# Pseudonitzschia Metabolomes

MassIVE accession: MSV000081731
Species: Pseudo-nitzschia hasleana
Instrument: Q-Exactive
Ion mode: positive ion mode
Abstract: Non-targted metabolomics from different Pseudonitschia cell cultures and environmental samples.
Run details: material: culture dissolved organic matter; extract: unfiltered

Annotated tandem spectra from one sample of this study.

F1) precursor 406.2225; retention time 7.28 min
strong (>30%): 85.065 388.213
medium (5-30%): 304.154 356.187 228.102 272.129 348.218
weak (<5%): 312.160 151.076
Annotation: Likely formula C22H31NO6 ([M+H]+, ion C22H32NO6+).
Peak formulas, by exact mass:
  m/z 388.213 C22H30NO5+
  m/z 356.187 C21H26NO4+
  m/z 348.218 C20H30NO4+
  m/z 312.160 C19H22NO3+
  m/z 304.154 C17H22NO4+
  m/z 272.129 C16H18NO3+
  m/z 228.102 C14H14NO2+
  m/z 151.076 C9H11O2+
  m/z 85.065 C5H9O+

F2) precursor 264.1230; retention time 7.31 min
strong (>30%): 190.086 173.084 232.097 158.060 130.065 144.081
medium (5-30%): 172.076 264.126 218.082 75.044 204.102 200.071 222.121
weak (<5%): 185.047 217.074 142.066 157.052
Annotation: Ion formula C14H18NO4+; adduct and structure open.
Peak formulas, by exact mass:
  m/z 264.126 precursor
  m/z 232.097 C13H14NO3+
  m/z 218.082 C12H12NO3+
  m/z 204.102 C12H14NO2+
  m/z 200.071 C12H10NO2+
  m/z 190.086 C11H12NO2+
  m/z 173.084 C11H11NO+•
  m/z 172.076 C11H10NO+
  m/z 158.060 C10H8NO+
  m/z 144.081 C10H10N+
  m/z 130.065 C9H8N+
  m/z 75.044 C3H7O2+

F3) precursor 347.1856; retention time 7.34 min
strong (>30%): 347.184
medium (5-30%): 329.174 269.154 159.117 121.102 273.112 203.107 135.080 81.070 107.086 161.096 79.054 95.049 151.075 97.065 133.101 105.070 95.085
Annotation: Ion formula C20H27O5+; adduct and structure open.
Peak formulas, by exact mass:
  m/z 347.184 precursor
  m/z 329.174 C20H25O4+
  m/z 273.112 C16H17O4+
  m/z 269.154 C18H21O2+
  m/z 203.107 C13H15O2+
  m/z 161.096 C11H13O+
  m/z 159.117 C12H15+
  m/z 151.075 C9H11O2+
  m/z 135.080 C9H11O+
  m/z 133.101 C10H13+
  m/z 121.102 C9H13+
  m/z 107.086 C8H11+
  m/z 105.070 C8H9+
  m/z 97.065 C6H9O+
  m/z 95.085 C7H11+
  m/z 95.049 C6H7O+
  m/z 81.070 C6H9+
  m/z 79.054 C6H7+

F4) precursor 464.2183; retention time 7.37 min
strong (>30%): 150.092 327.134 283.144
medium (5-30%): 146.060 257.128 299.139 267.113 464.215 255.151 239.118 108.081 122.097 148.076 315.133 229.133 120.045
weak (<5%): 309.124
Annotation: Ion formula C26H30N3O5+; adduct and structure open. Class: Tetrapyrroles and derivatives.
Peak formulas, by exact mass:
  m/z 464.215 precursor
  m/z 327.134 C18H19N2O4+
  m/z 309.124 C18H17N2O3+
  m/z 299.139 C17H19N2O3+
  m/z 283.144 C17H19N2O2+
  m/z 267.113 C16H15N2O2+
  m/z 257.128 C15H17N2O2+
  m/z 239.118 C15H15N2O+
  m/z 229.133 C14H17N2O+
  m/z 150.092 C9H12NO+
  m/z 148.076 C9H10NO+
  m/z 146.060 C9H8NO+
  m/z 122.097 C8H12N+
  m/z 120.045 C7H6NO+
  m/z 108.081 C7H10N+

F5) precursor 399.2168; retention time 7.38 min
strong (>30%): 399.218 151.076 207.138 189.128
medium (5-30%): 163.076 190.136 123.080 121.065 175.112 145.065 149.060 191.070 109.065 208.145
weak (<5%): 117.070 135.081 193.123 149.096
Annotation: Ion formula C24H31O5+; adduct and structure open.
Peak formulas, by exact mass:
  m/z 399.218 precursor
  m/z 207.138 C13H19O2+
  m/z 193.123 C12H17O2+
  m/z 191.070 C11H11O3+
  m/z 190.136 C13H18O+•
  m/z 189.128 C13H17O+
  m/z 175.112 C12H15O+
  m/z 163.076 C10H11O2+
  m/z 151.076 C9H11O2+
  m/z 149.096 C10H13O+
  m/z 149.060 C9H9O2+
  m/z 145.065 C10H9O+
  m/z 135.081 C9H11O+
  m/z 123.080 C8H11O+
  m/z 121.065 C8H9O+
  m/z 117.070 C9H9+
  m/z 109.065 C7H9O+

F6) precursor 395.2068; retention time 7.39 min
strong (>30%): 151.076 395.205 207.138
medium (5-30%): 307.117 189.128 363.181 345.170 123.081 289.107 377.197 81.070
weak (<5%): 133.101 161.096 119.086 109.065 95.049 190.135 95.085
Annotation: Likely formula C21H30O7 ([M+H]+, ion C21H31O7+).
Peak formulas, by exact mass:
  m/z 395.205 precursor
  m/z 377.197 C21H29O6+
  m/z 363.181 C20H27O6+
  m/z 345.170 C20H25O5+
  m/z 307.117 C16H19O6+
  m/z 207.138 C13H19O2+
  m/z 189.128 C13H17O+
  m/z 151.076 C9H11O2+
  m/z 133.101 C10H13+
  m/z 123.081 C8H11O+
  m/z 81.070 C6H9+

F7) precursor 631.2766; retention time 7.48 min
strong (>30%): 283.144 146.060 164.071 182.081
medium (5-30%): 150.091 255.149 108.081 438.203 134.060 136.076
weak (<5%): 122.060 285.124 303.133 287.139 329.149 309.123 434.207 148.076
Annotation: Likely formula C34H38N4O8 ([M+H]+, ion C34H39N4O8+). Class: Tetrapyrroles and derivatives.
Peak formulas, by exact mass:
  m/z 438.203 C24H28N3O5+
  m/z 285.124 C16H17N2O3+
  m/z 283.144 C17H19N2O2+
  m/z 255.149 C16H19N2O+
  m/z 182.081 C9H12NO3+
  m/z 164.071 C9H10NO2+
  m/z 150.091 C9H12NO+
  m/z 146.060 C9H8NO+
  m/z 136.076 C8H10NO+
  m/z 134.060 C8H8NO+
  m/z 122.060 C7H8NO+
  m/z 108.081 C7H10N+
Ranked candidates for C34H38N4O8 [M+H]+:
  Brassica napus non-fluorescent chlorophyll catabolite 3, C=CC1=C(C)C(Cc2[nH]c(C3c4[nH]c(Cc5[nH]c(C=O)c(C)c5CCO)c(C)c4C(=O)C3C(=O)O)c(CCC(=O)O)c2C)NC1=O (0.13)
  CCc1c(Cc2[nH]c3c(c2C)C(=O)C(C(=O)O)C3c2[nH]c(CC3NC(=O)C(C4CO4)=C3C)c(C)c2CCC(=O)O)[nH]c(C=O)c1C (in silico) (0.11)
  something else (0.76)

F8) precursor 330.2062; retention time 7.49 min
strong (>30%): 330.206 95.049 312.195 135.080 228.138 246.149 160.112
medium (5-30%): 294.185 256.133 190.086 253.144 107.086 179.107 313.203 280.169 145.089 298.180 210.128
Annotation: Ion formula C20H28NO3+; adduct and structure open.
Peak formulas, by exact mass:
  m/z 330.206 precursor
  m/z 313.203 C20H27NO2+•
  m/z 312.195 C20H26NO2+
  m/z 298.180 C19H24NO2+
  m/z 294.185 C20H24NO+
  m/z 280.169 C19H22NO+
  m/z 256.133 C16H18NO2+
  m/z 246.149 C15H20NO2+
  m/z 228.138 C15H18NO+
  m/z 210.128 C15H16N+
  m/z 190.086 C11H12NO2+
  m/z 179.107 C11H15O2+
  m/z 160.112 C11H14N+
  m/z 145.089 C10H11N+•
  m/z 135.080 C9H11O+
  m/z 107.086 C8H11+
  m/z 95.049 C6H7O+

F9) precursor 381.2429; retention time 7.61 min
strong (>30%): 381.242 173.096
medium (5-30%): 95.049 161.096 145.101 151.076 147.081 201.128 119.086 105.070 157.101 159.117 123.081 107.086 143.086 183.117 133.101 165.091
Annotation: Ion formula C25H33O3+; adduct and structure open.
Peak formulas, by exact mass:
  m/z 381.242 precursor
  m/z 201.128 C14H17O+
  m/z 183.117 C14H15+
  m/z 173.096 C12H13O+
  m/z 165.091 C10H13O2+
  m/z 161.096 C11H13O+
  m/z 159.117 C12H15+
  m/z 157.101 C12H13+
  m/z 151.076 C9H11O2+
  m/z 147.081 C10H11O+
  m/z 145.101 C11H13+
  m/z 143.086 C11H11+
  m/z 133.101 C10H13+
  m/z 123.081 C8H11O+
  m/z 119.086 C9H11+
  m/z 107.086 C8H11+
  m/z 105.070 C8H9+
  m/z 95.049 C6H7O+

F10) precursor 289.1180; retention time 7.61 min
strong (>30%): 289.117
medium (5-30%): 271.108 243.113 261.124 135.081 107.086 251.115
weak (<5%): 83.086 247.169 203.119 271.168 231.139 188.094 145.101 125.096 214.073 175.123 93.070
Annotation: Likely formula C15H16N2O4 ([M+H]+, ion C15H17N2O4+).
Peak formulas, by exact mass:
  m/z 289.117 precursor
  m/z 271.108 C15H15N2O3+
  m/z 261.124 C14H17N2O3+
  m/z 243.113 C14H15N2O2+
  m/z 203.119 C12H15N2O+
  m/z 188.094 C11H12N2O+•
  m/z 175.123 C11H15N2+
  m/z 145.101 C11H13+
  m/z 135.081 C9H11O+
  m/z 125.096 C8H13O+
  m/z 107.086 C8H11+
  m/z 93.070 C7H9+
  m/z 83.086 C6H11+

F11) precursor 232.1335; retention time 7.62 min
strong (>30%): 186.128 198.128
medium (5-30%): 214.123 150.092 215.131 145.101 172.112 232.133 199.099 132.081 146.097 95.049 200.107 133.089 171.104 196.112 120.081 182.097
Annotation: Likely formula C14H17NO2 ([M+H]+, ion C14H18NO2+).
Peak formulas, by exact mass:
  m/z 232.133 precursor
  m/z 215.131 C14H17NO+•
  m/z 214.123 C14H16NO+
  m/z 200.107 C13H14NO+
  m/z 199.099 C13H13NO+•
  m/z 196.112 C14H14N+
  m/z 186.128 C13H16N+
  m/z 182.097 C13H12N+
  m/z 172.112 C12H14N+
  m/z 150.092 C9H12NO+
  m/z 146.097 C10H12N+
  m/z 145.101 C11H13+
  m/z 132.081 C9H10N+
  m/z 120.081 C8H10N+
  m/z 95.049 C6H7O+

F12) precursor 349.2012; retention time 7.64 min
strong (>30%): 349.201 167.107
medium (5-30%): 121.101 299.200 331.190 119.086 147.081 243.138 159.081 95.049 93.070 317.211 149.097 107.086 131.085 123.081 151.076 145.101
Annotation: Ion formula C20H29O5+; adduct and structure open.
Peak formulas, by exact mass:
  m/z 349.201 precursor
  m/z 331.190 C20H27O4+
  m/z 243.138 C16H19O2+
  m/z 167.107 C10H15O2+
  m/z 159.081 C11H11O+
  m/z 151.076 C9H11O2+
  m/z 149.097 C10H13O+
  m/z 147.081 C10H11O+
  m/z 145.101 C11H13+
  m/z 131.085 C10H11+
  m/z 123.081 C8H11O+
  m/z 121.101 C9H13+
  m/z 119.086 C9H11+
  m/z 107.086 C8H11+
  m/z 95.049 C6H7O+
  m/z 93.070 C7H9+

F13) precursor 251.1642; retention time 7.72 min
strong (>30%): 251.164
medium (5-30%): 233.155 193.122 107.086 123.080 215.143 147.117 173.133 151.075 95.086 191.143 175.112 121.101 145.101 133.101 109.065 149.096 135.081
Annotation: Level 3: related to the [M+H-2H2O]+ ion of Dihydroartemisinin, CC1CCC2C(C)C(O)OC3OC4(C)CCC1C32OO4, with +H2 (+2.0157 Da). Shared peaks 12, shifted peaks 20. Ion formula C15H23O3+. The formula is firmer than the structure.
Peak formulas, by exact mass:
  m/z 251.164 precursor
  m/z 233.155 C15H21O2+
  m/z 215.143 C15H19O+
  m/z 193.122 C12H17O2+
  m/z 191.143 C13H19O+
  m/z 175.112 C12H15O+
  m/z 173.133 C13H17+
  m/z 151.075 C9H11O2+
  m/z 149.096 C10H13O+
  m/z 147.117 C11H15+
  m/z 145.101 C11H13+
  m/z 135.081 C9H11O+
  m/z 133.101 C10H13+
  m/z 123.080 C8H11O+
  m/z 121.101 C9H13+
  m/z 109.065 C7H9O+
  m/z 107.086 C8H11+
  m/z 95.086 C7H11+

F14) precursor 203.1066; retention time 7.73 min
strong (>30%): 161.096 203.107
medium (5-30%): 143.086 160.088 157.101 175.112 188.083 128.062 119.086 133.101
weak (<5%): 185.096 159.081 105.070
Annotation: Ion formula C13H15O2+; adduct and structure open.
Peak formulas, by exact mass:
  m/z 203.107 precursor
  m/z 185.096 C13H13O+
  m/z 175.112 C12H15O+
  m/z 161.096 C11H13O+
  m/z 160.088 C11H12O+•
  m/z 159.081 C11H11O+
  m/z 157.101 C12H13+
  m/z 143.086 C11H11+
  m/z 133.101 C10H13+
  m/z 119.086 C9H11+

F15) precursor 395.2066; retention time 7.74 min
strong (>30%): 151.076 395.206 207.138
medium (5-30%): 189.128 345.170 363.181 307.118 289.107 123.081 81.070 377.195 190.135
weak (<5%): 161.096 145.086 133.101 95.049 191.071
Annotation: Likely formula C21H30O7 ([M+H]+, ion C21H31O7+).
Peak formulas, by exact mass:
  m/z 395.206 precursor
  m/z 377.195 C21H29O6+
  m/z 363.181 C20H27O6+
  m/z 345.170 C20H25O5+
  m/z 307.118 C16H19O6+
  m/z 207.138 C13H19O2+
  m/z 189.128 C13H17O+
  m/z 161.096 C11H13O+
  m/z 151.076 C9H11O2+
  m/z 123.081 C8H11O+
  m/z 81.070 C6H9+

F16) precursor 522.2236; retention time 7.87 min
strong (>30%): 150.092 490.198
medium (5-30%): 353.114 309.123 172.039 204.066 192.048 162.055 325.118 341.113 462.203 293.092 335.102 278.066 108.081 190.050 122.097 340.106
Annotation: Likely formula C28H31N3O7 ([M+H]+, ion C28H32N3O7+).
Peak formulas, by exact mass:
  m/z 490.198 C27H28N3O6+
  m/z 462.203 C26H28N3O5+
  m/z 353.114 C19H17N2O5+
  m/z 341.113 C18H17N2O5+
  m/z 335.102 C19H15N2O4+
  m/z 325.118 C18H17N2O4+
  m/z 309.123 C18H17N2O3+
  m/z 293.092 C17H13N2O3+
  m/z 278.066 C13H12NO6+
  m/z 204.066 C11H10NO3+
  m/z 190.050 C10H8NO3+
  m/z 172.039 C10H6NO2+
  m/z 162.055 C9H8NO2+
  m/z 150.092 C9H12NO+
  m/z 122.097 C8H12N+
  m/z 108.081 C7H10N+

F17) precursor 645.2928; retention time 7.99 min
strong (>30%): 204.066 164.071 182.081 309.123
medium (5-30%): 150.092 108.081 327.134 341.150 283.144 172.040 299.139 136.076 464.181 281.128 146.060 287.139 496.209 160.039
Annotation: Likely formula C35H40N4O8 ([M+H]+, ion C35H41N4O8+). Class: Tetrapyrroles and derivatives.
Peak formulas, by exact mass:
  m/z 496.209 C26H30N3O7+
  m/z 464.181 C25H26N3O6+
  m/z 341.150 C19H21N2O4+
  m/z 327.134 C18H19N2O4+
  m/z 309.123 C18H17N2O3+
  m/z 299.139 C17H19N2O3+
  m/z 287.139 C16H19N2O3+
  m/z 283.144 C17H19N2O2+
  m/z 281.128 C17H17N2O2+
  m/z 204.066 C11H10NO3+
  m/z 182.081 C9H12NO3+
  m/z 172.040 C10H6NO2+
  m/z 164.071 C9H10NO2+
  m/z 160.039 C9H6NO2+
  m/z 150.092 C9H12NO+
  m/z 146.060 C9H8NO+
  m/z 136.076 C8H10NO+
  m/z 108.081 C7H10N+
Ranked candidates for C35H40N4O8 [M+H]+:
  CCc1c(Cc2[nH]c3c(c2C)C(=O)C(C(=O)OC)C3c2[nH]c(CC3NC(=O)C(C4CO4)=C3C)c(C)c2CCC(=O)O)[nH]c(C=O)c1C (in silico) (0.13)
  C=CC1=C(C)C(Cc2[nH]c(C3c4[nH]c(Cc5[nH]c(C=O)c(C)c5CCO)c(C)c4C(=O)C3C(=O)OC)c(CCC(=O)O)c2C)NC1=O (0.09)
  something else (0.78)

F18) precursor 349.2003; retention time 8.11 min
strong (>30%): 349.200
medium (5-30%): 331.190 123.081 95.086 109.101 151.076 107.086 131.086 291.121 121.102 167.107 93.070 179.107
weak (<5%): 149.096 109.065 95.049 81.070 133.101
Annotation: Tentative composition C20H29O5+.
Peak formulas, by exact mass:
  m/z 349.200 precursor
  m/z 331.190 C20H27O4+
  m/z 179.107 C11H15O2+
  m/z 167.107 C10H15O2+
  m/z 151.076 C9H11O2+
  m/z 149.096 C10H13O+
  m/z 133.101 C10H13+
  m/z 131.086 C10H11+
  m/z 123.081 C8H11O+
  m/z 121.102 C9H13+
  m/z 109.101 C8H13+
  m/z 109.065 C7H9O+
  m/z 107.086 C8H11+
  m/z 95.086 C7H11+
  m/z 95.049 C6H7O+
  m/z 93.070 C7H9+
  m/z 81.070 C6H9+

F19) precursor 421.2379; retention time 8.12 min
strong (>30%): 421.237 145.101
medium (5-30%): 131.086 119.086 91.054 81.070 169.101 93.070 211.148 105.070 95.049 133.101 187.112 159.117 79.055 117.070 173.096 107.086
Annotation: Formula C27H32O4 ([M+H]+), rings plus double bonds: 12. No structure assigned.
Peak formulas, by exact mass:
  m/z 421.237 precursor
  m/z 211.148 C16H19+
  m/z 187.112 C13H15O+
  m/z 173.096 C12H13O+
  m/z 169.101 C13H13+
  m/z 159.117 C12H15+
  m/z 145.101 C11H13+
  m/z 133.101 C10H13+
  m/z 131.086 C10H11+
  m/z 119.086 C9H11+
  m/z 117.070 C9H9+
  m/z 107.086 C8H11+
  m/z 105.070 C8H9+
  m/z 95.049 C6H7O+
  m/z 93.070 C7H9+
  m/z 91.054 C7H7+
  m/z 81.070 C6H9+
  m/z 79.055 C6H7+

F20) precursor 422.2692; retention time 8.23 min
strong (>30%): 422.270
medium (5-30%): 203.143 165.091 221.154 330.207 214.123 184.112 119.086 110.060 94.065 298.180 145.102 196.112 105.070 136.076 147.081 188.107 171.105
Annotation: C27H36NO3+ fits the precursor and fragments; [M+H]+ of C27H35NO3. Structure not assigned.
Peak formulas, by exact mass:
  m/z 422.270 precursor
  m/z 330.207 C20H28NO3+
  m/z 298.180 C19H24NO2+
  m/z 221.154 C14H21O2+
  m/z 214.123 C14H16NO+
  m/z 203.143 C14H19O+
  m/z 196.112 C14H14N+
  m/z 188.107 C12H14NO+
  m/z 184.112 C13H14N+
  m/z 171.105 C12H13N+•
  m/z 165.091 C10H13O2+
  m/z 147.081 C10H11O+
  m/z 145.102 C11H13+
  m/z 136.076 C8H10NO+
  m/z 119.086 C9H11+
  m/z 110.060 C6H8NO+
  m/z 105.070 C8H9+
  m/z 94.065 C6H8N+

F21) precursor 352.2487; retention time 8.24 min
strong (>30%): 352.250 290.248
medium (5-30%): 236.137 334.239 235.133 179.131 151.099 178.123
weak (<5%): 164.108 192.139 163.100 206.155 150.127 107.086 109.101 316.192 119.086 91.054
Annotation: Ion formula C20H34NO4+; adduct and structure open.
Peak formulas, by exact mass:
  m/z 352.250 precursor
  m/z 334.239 C20H32NO3+
  m/z 290.248 C19H32NO+
  m/z 235.133 C14H19O3+
  m/z 192.139 C12H18NO+
  m/z 179.131 C11H17NO+•
  m/z 178.123 C11H16NO+
  m/z 164.108 C10H14NO+
  m/z 151.099 C9H13NO+•
  m/z 150.127 C10H16N+
  m/z 119.086 C9H11+
  m/z 109.101 C8H13+
  m/z 107.086 C8H11+
  m/z 91.054 C7H7+

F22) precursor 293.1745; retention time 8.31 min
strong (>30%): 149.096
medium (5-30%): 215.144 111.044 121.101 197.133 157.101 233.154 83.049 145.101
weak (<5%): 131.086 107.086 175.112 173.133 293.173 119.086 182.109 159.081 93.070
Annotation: Ion formula C17H25O4+; adduct and structure open.
Peak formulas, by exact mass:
  m/z 293.173 precursor
  m/z 233.154 C15H21O2+
  m/z 215.144 C15H19O+
  m/z 197.133 C15H17+
  m/z 175.112 C12H15O+
  m/z 157.101 C12H13+
  m/z 149.096 C10H13O+
  m/z 145.101 C11H13+
  m/z 131.086 C10H11+
  m/z 121.101 C9H13+
  m/z 111.044 C6H7O2+
  m/z 107.086 C8H11+
  m/z 83.049 C5H7O+

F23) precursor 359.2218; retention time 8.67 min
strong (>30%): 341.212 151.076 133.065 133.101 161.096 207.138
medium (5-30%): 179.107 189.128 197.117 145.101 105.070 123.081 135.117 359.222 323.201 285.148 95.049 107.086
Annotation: Ion formula C22H31O4+; adduct and structure open.
Peak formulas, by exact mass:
  m/z 359.222 precursor
  m/z 341.212 C22H29O3+
  m/z 323.201 C22H27O2+
  m/z 285.148 C18H21O3+
  m/z 207.138 C13H19O2+
  m/z 197.117 C11H17O3+
  m/z 189.128 C13H17O+
  m/z 179.107 C11H15O2+
  m/z 161.096 C11H13O+
  m/z 151.076 C9H11O2+
  m/z 145.101 C11H13+
  m/z 135.117 C10H15+
  m/z 133.101 C10H13+
  m/z 133.065 C9H9O+
  m/z 123.081 C8H11O+
  m/z 107.086 C8H11+
  m/z 105.070 C8H9+
  m/z 95.049 C6H7O+

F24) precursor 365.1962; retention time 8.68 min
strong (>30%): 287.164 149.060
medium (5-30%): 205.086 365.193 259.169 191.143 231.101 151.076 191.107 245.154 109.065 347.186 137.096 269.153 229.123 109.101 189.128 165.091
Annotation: Likely formula C20H28O6 ([M+H]+, ion C20H29O6+).
Peak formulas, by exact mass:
  m/z 365.193 precursor
  m/z 347.186 C20H27O5+
  m/z 287.164 C18H23O3+
  m/z 269.153 C18H21O2+
  m/z 259.169 C17H23O2+
  m/z 245.154 C16H21O2+
  m/z 231.101 C14H15O3+
  m/z 229.123 C15H17O2+
  m/z 205.086 C12H13O3+
  m/z 191.143 C13H19O+
  m/z 191.107 C12H15O2+
  m/z 189.128 C13H17O+
  m/z 165.091 C10H13O2+
  m/z 151.076 C9H11O2+
  m/z 149.060 C9H9O2+
  m/z 137.096 C9H13O+
  m/z 109.101 C8H13+
  m/z 109.065 C7H9O+
Ranked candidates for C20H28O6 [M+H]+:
  CC(=O)OC1CCC(C)(C)C2(O)C(O)C3C(=O)C4=C(CC3CC12)OCC4 (0.10)
  COC(=O)C1(C)CCCC2(C)C1CCC1(O)OC12CCC1=CCOC1=O (0.04)
  something else (0.86)

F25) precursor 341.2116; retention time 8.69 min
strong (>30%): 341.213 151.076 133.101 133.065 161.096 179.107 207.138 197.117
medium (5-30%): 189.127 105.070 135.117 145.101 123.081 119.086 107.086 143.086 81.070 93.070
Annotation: Ion formula C22H29O3+; adduct and structure open. Possibly an in-source product of F23.
Peak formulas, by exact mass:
  m/z 341.213 precursor
  m/z 207.138 C13H19O2+
  m/z 197.117 C11H17O3+
  m/z 189.127 C13H17O+
  m/z 179.107 C11H15O2+
  m/z 161.096 C11H13O+
  m/z 151.076 C9H11O2+
  m/z 145.101 C11H13+
  m/z 143.086 C11H11+
  m/z 135.117 C10H15+
  m/z 133.101 C10H13+
  m/z 133.065 C9H9O+
  m/z 123.081 C8H11O+
  m/z 119.086 C9H11+
  m/z 107.086 C8H11+
  m/z 105.070 C8H9+
  m/z 93.070 C7H9+
  m/z 81.070 C6H9+

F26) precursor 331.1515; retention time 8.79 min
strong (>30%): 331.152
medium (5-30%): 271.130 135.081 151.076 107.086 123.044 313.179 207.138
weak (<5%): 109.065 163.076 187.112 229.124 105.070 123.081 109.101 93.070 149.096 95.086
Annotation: Likely formula C17H24O5 ([M+Na]+, ion C17H24NaO5+).
Peak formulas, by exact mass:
  m/z 331.152 precursor
  m/z 271.130 C15H20NaO3+
  m/z 207.138 C13H19O2+
  m/z 187.112 C13H15O+
  m/z 163.076 C10H11O2+
  m/z 151.076 C9H11O2+
  m/z 149.096 C10H13O+
  m/z 135.081 C9H11O+
  m/z 123.081 C8H11O+
  m/z 123.044 C7H7O2+
  m/z 109.101 C8H13+
  m/z 109.065 C7H9O+
  m/z 107.086 C8H11+
  m/z 105.070 C8H9+
  m/z 95.086 C7H11+
  m/z 93.070 C7H9+

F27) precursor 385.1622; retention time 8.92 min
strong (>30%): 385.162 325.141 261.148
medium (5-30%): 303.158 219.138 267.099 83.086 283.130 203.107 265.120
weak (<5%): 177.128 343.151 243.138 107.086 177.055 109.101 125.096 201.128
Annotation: Likely formula C20H26O6 ([M+Na]+, ion C20H26NaO6+).
Peak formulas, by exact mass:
  m/z 385.162 precursor
  m/z 343.151 C18H24NaO5+
  m/z 325.141 C18H22NaO4+
  m/z 303.158 C18H23O4+
  m/z 283.130 C16H20NaO3+
  m/z 267.099 C15H16NaO3+
  m/z 265.120 C16H18NaO2+
  m/z 261.148 C16H21O3+
  m/z 243.138 C16H19O2+
  m/z 219.138 C14H19O2+
  m/z 203.107 C13H15O2+
  m/z 177.128 C12H17O+
  m/z 107.086 C8H11+
  m/z 83.086 C6H11+

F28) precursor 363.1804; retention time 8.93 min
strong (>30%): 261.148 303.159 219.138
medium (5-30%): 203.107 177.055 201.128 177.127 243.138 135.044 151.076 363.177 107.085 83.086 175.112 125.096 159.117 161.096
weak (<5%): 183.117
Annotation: Likely formula C20H26O6 ([M+H]+, ion C20H27O6+).
Peak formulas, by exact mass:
  m/z 363.177 precursor
  m/z 303.159 C18H23O4+
  m/z 261.148 C16H21O3+
  m/z 243.138 C16H19O2+
  m/z 219.138 C14H19O2+
  m/z 203.107 C13H15O2+
  m/z 201.128 C14H17O+
  m/z 183.117 C14H15+
  m/z 177.127 C12H17O+
  m/z 177.055 C10H9O3+
  m/z 175.112 C12H15O+
  m/z 161.096 C11H13O+
  m/z 159.117 C12H15+
  m/z 151.076 C9H11O2+
  m/z 135.044 C8H7O2+
  m/z 125.096 C8H13O+
  m/z 107.085 C8H11+
  m/z 83.086 C6H11+

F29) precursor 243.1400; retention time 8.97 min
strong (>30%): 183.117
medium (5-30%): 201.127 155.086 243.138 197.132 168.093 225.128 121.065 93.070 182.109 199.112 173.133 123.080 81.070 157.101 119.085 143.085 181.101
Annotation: Ion formula C16H19O2+; adduct and structure open.
Peak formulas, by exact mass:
  m/z 243.138 precursor
  m/z 225.128 C16H17O+
  m/z 201.127 C14H17O+
  m/z 199.112 C14H15O+
  m/z 197.132 C15H17+
  m/z 183.117 C14H15+
  m/z 182.109 C14H14+•
  m/z 181.101 C14H13+
  m/z 173.133 C13H17+
  m/z 168.093 C13H12+•
  m/z 157.101 C12H13+
  m/z 155.086 C12H11+
  m/z 143.085 C11H11+
  m/z 123.080 C8H11O+
  m/z 121.065 C8H9O+
  m/z 119.085 C9H11+
  m/z 93.070 C7H9+
  m/z 81.070 C6H9+
